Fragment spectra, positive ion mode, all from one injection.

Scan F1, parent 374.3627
**> 33 %** 374.363 [C22H48NO3+ precursor]
**8–33 %** 356.352 [C22H46NO2+ loss of H2O] / 106.086 [C4H12NO2+] / 88.075 [C4H10NO+]
**≤ 8 %** 292.203
Result: The ion is C22H48NO3+. RT = 9.8 min.
Possible structures for C22H47NO3 [M+H]+ (probability): 1-[bis(2-hydroxyethyl)amino]octadecan-1-ol, CCCCCCCCCCCCCCCCCC(O)N(CCO)CCO, p=13% | 18-[bis(2-hydroxyethyl)amino]octadecan-1-ol, OCCCCCCCCCCCCCCCCCCN(CCO)CCO, p=6% | 1-[bis(2-hydroxyethyl)amino]octadecan-2-ol, CCCCCCCCCCCCCCCCC(O)CN(CCO)CCO, p=5% | 10-[bis(2-hydroxyethyl)amino]octadecan-1-ol, CCCCCCCCC(CCCCCCCCCO)N(CCO)CCO, p=3% | not listed, p=73%

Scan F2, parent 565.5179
**> 33 %** 265.252 [C18H33O+] / 283.263 [C18H35O2+]
**8–33 %** 247.242 [C18H31+] / 135.116 [C10H15+] / 95.085 [C7H11+] / 97.101 [C7H13+] / 121.101 [C9H13+] / 83.085 [C6H11+] / 109.101 [C8H13+] / 149.132 [C11H17+] / 81.069 [C6H9+] / 111.116 [C8H15+] / 139.112 [C9H15O+] / 163.148 [C12H19+] / 85.101 [C6H13+] / 123.116 [C9H15+]
**≤ 8 %** 153.127 [C10H17O+] / 107.085 / 69.069 [C5H9+] / 167.142 [C11H19O+] / 547.508 [C36H67O3+ loss of H2O] / 177.164 [C13H21+] / 199.169 [C12H23O2+] / 185.154 / 213.185 [C13H25O2+] / 227.200 / 115.074
Result: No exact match. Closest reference: DG 36:2 ([M+H]+ 621.5453), shifted by -56.0262 (-C3H4O). That gives C36H68O4 ([M+H]+). The scaffold is a hypothesis. RT = 16.2 min

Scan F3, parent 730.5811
**> 33 %** 264.268 [C18H34N+]
**8–33 %** 712.569 [C41H78NO8+ loss of H2O] / 252.267 [C17H34N+] / 550.518 [C35H68NO3+ loss of C6H12O6]
**≤ 8 %** 117.091
Result: Lipid HexCer 35:1;O3 (C41H79NO9, [M+H]+); chains and positions are not fixed. RT = 19.5 min

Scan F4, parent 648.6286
**> 33 %** 264.269 [C18H34N+]
**8–33 %** 630.616 [C42H80NO2+ loss of H2O] / 252.269 [C17H34N+]
**≤ 8 %** 628.602 / 262.254 [C18H32N+]
Result: Ion C42H82NO3+, likely [M+H]+ of C42H81NO3; structure open. Likely class: Sphingolipids. RT = 22.2 min

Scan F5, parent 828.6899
**> 33 %** 264.269 [C18H34N+]
**8–33 %** 826.069 / 810.682 [C48H92NO8+ loss of H2O] / 252.269 [C17H34N+] / 648.629 [C42H82NO3+ loss of C6H12O6]
**≤ 8 %** 117.091 [C6H13O2+] / 99.080 [C6H11O+]
Result: Ion C48H94NO9+, likely [M+H]+ of C48H93NO9; structure open. Likely class: Sphingolipids. RT = 22.6 min.
Possible structures for C48H93NO9 [M+H]+ (probability): CCCCCCCCCCCCCC=CC(O)C(COC1OC(CO)C(O)C(O)C1O)NC(=O)OCCCCCCCCCCCCCCCCCCCCCCC, p=21% | not listed, p=79%

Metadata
Acquired on: impact II
Study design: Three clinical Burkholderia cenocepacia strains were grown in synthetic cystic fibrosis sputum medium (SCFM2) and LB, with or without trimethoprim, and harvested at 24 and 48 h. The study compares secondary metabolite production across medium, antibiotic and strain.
Sample metadata: time: 24 h; medium: SCFM2; dose: 30 uM; extract: ethyl acetate liquid-liquid; run type: medium control
Study: Burkholderia trimethoprim SCFM2vsLB
